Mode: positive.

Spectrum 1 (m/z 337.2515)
337.2529: 100 C24H33O+ (precursor) | 319.2415: 22 C24H31+ loss of H2O | 267.2108: 8 C20H27+ loss of C4H6O | 229.1592: 6 C16H21O+ | 227.1432: 7 C16H19O+ | 223.1481: 8 C17H19+ | 213.1637: 16 C16H21+ | 211.1480: 12 C16H19+ | 185.1324: 6 C14H17+ | 159.1168: 12 C12H15+ | 121.1011: 11 C9H13+ | 107.0855: 8 C8H11+ | 95.0855: 7 C7H11+ | 93.0699: 6 C7H9+
Interpretation: The ion is C24H33O+. May be an in-source fragment. tR 5.8 min.

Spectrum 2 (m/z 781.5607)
448.9396: 4 | 414.1557: 4 | 373.2730: 34 C24H37O3+ | 356.2672: 6 | 355.2635: 100 C24H35O2+ | 338.2588: 4 | 337.2530: 41 C24H33O+ | 319.2390: 7 | 302.3614: 4 | 233.0762: 4 | 230.8920: 3 | 148.1821: 3 | 129.1221: 3
Interpretation: The ion is C48H77O8+. Likely class: Steroids and steroid derivatives. tR 5.8 min.

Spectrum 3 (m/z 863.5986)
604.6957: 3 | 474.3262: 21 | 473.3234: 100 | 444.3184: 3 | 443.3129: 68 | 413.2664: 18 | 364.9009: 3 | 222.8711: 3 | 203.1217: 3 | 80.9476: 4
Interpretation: No confident match or formula. tR 5.8 min.

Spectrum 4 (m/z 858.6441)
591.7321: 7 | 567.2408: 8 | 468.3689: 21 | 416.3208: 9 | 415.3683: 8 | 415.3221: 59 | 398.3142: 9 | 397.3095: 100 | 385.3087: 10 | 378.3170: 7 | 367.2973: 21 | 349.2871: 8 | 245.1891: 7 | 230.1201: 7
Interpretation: Unknown. tR 5.8 min.

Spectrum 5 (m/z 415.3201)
415.3207: 11 C27H43O3+ (precursor) | 398.3133: 15 | 397.3100: 100 C27H41O2+ loss of H2O | 255.2103: 9 C19H27+ | 241.1949: 9 C18H25+ | 227.1794: 12 C17H23+ | 213.1637: 13 C16H21+ | 159.1168: 15 C12H15+ | 147.1167: 10 C11H15+ | 145.1011: 19 C11H13+ | 133.1011: 9 C10H13+ | 119.0855: 9 C9H11+ | 107.0855: 10 C8H11+ | 95.0855: 10 C7H11+
Interpretation: The ion is C27H43O3+. Likely class: Steroids and steroid derivatives. May be an in-source fragment of scan 4. tR 5.8 min.

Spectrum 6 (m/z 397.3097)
397.3100: 100 C27H41O2+ (precursor) | 227.1794: 11 C17H23+ | 213.1636: 18 C16H21+ | 159.1168: 22 C12H15+ | 147.1169: 14 C11H15+ | 145.1011: 23 C11H13+ | 133.1011: 15 C10H13+ | 119.0855: 13 C9H11+ | 109.1011: 11 C8H13+ | 107.0855: 16 C8H11+ | 105.0698: 14 C8H9+ | 97.1011: 14 C7H13+ | 95.0854: 16 C7H11+ | 81.0700: 13 C6H9+
Interpretation: The ion is C27H41O2+. Likely class: Steroids and steroid derivatives. May be an in-source fragment of scan 4. tR 5.8 min.

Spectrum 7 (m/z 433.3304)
415.3205: 11 C27H43O3+ loss of H2O | 398.3135: 16 | 397.3100: 100 C27H41O2+ loss of 2 H2O | 241.1946: 10 C18H25+ | 227.1794: 8 C17H23+ | 213.1637: 16 C16H21+ | 161.1325: 9 C12H17+ | 159.1169: 12 C12H15+ | 147.1168: 8 C11H15+ | 145.1011: 12 C11H13+ | 133.1012: 8 C10H13+ | 107.0855: 10 C8H11+ | 105.0697: 7 C8H9+ | 95.0854: 9 C7H11+
Interpretation: trihydroxycholestanoic acid, C27H46O5, [M+H-H2O]+, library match (level 2). SMILES CC(CCCC(C)C1CCC2C3C(O)CC4CC(O)CCC4(C)C3CC(O)C12C)C(=O)O. (Lipids and lipid-like molecules > Steroids and steroid derivatives). tR 5.8 min.

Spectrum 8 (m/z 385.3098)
385.3090: 28 C26H41O2+ (precursor) | 367.2981: 100 C26H39O+ loss of H2O | 366.3239: 29 | 349.2891: 66 C26H37+ loss of 2 H2O | 295.2412: 23 C22H31+ loss of C4H10O2 | 239.1794: 29 C18H23+ | 187.1482: 28 C14H19+ | 185.1322: 20 C14H17+ | 159.1167: 22 C12H15+ | 145.1011: 22 C11H13+ | 113.0960: 62 C7H13O+ | 107.0855: 18 C8H11+ | 95.0854: 19 C7H11+ | 81.0699: 18 C6H9+
Interpretation: The ion is C26H41O2+. Likely class: Steroids and steroid derivatives. tR 5.8 min.

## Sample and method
Organism: Homo sapiens
MS platform: Q Exactive
Treatment: stored in buffer
Material: stool
Method: C18 RP UHPLC positive, Q Exactive
Dataset: Neurogerm Core buffer-stored samples.
Repository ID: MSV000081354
